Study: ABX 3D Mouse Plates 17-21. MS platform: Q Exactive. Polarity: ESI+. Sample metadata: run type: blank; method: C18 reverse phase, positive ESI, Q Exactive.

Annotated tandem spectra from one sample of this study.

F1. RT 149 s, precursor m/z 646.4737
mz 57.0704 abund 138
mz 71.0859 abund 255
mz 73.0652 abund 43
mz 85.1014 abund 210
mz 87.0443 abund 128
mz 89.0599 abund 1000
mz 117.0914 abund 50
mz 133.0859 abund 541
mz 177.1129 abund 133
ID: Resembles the [M+NH4]+ spectrum of Polidocanol (CCCCCCCCCCCCOCCOCCOCCOCCOCCOCCOCCOCCOCCO, m/z 600.4681); the precursor differs by +CH2O2. 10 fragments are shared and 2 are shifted. Ion C31H68NO12+, neutral C31H64O12. The link is tentative.
Fragment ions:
57.0704 C4H9+
71.0859 C5H11+
73.0652 C4H9O+
85.1014 C6H13+
87.0443 C4H7O2+
89.0599 C4H9O2+
117.0914 C6H13O2+
133.0859 C6H13O3+
177.1129 C8H17O4+

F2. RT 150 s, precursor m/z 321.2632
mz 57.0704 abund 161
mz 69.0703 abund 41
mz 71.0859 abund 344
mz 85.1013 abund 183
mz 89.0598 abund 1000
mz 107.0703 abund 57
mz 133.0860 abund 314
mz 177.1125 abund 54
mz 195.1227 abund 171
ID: Likely formula C17H36O5 ([M+H]+, ion C17H37O5+). Likely class: Organooxygen compounds. Estimated probability 0.97.
Fragment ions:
57.0704 C4H9+
69.0703 C5H9+
71.0859 C5H11+
85.1013 C6H13+
107.0703 C4H11O3+
195.1227 C8H19O5+
Candidates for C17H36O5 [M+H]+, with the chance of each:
2-[2-[2-(2-nonoxyethoxy)ethoxy]ethoxy]ethanol, CCCCCCCCCOCCOCCOCCOCCO, p=30%
2-[2-[2-[2-(7-methyloctoxy)ethoxy]ethoxy]ethoxy]ethanol, CC(C)CCCCCCOCCOCCOCCOCCO, p=4%
not listed, p=66%

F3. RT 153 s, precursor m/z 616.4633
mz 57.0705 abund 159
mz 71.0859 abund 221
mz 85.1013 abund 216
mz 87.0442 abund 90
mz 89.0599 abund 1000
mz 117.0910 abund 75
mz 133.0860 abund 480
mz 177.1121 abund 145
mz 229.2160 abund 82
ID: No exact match. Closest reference: Polidocanol, CCCCCCCCCCCCOCCOCCOCCOCCOCCOCCOCCOCCOCCO ([M+NH4]+ 600.4681), shifted by +15.9949 (+O). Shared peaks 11, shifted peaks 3. Likely C30H62O11, observed as [M+NH4]+. Most simply an extra oxygen (hydroxylated or oxidized form), position undetermined. The link is tentative.
Fragment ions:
57.0705 C4H9+
71.0859 C5H11+
85.1013 C6H13+
87.0442 C4H7O2+
89.0599 C4H9O2+
117.0910 C6H13O2+
133.0860 C6H13O3+
177.1121 C8H17O4+
229.2160 C14H29O2+

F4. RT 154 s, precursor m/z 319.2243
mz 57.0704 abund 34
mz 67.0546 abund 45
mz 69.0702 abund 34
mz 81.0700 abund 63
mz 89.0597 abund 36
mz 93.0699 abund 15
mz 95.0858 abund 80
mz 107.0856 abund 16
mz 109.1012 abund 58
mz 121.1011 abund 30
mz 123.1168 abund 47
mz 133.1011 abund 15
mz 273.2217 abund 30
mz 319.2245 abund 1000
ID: Composition C18H32NaO3+; not identified further. Another ion of the same compound would help confirm this. Estimated probability 0.95.
Fragment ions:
57.0704 C4H9+
67.0546 C5H7+
69.0702 C5H9+
81.0700 C6H9+
93.0699 C7H9+
95.0858 C7H11+
107.0856 C8H11+
109.1012 C8H13+
121.1011 C9H13+
123.1168 C9H15+
133.1011 C10H13+
319.2245 C18H32NaO3+ (precursor)

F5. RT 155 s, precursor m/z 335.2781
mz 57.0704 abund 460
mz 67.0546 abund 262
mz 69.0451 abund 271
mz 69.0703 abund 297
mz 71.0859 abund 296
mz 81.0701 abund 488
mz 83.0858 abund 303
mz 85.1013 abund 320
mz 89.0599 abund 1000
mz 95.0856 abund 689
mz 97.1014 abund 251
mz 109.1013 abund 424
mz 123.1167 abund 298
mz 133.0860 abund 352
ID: Likely formula C18H38O5 ([M+H]+, ion C18H39O5+). Estimated probability 0.93.
Fragment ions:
57.0704 C4H9+
67.0546 C5H7+
69.0703 C5H9+
71.0859 C5H11+
81.0701 C6H9+
83.0858 C6H11+
85.1013 C6H13+
95.0856 C7H11+
97.1014 C7H13+
109.1013 C8H13+
123.1167 C9H15+
Candidates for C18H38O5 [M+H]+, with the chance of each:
2-[2-[2-(2-decoxyethoxy)ethoxy]ethoxy]ethanol, CCCCCCCCCCOCCOCCOCCOCCO, p=22%
not listed, p=78%
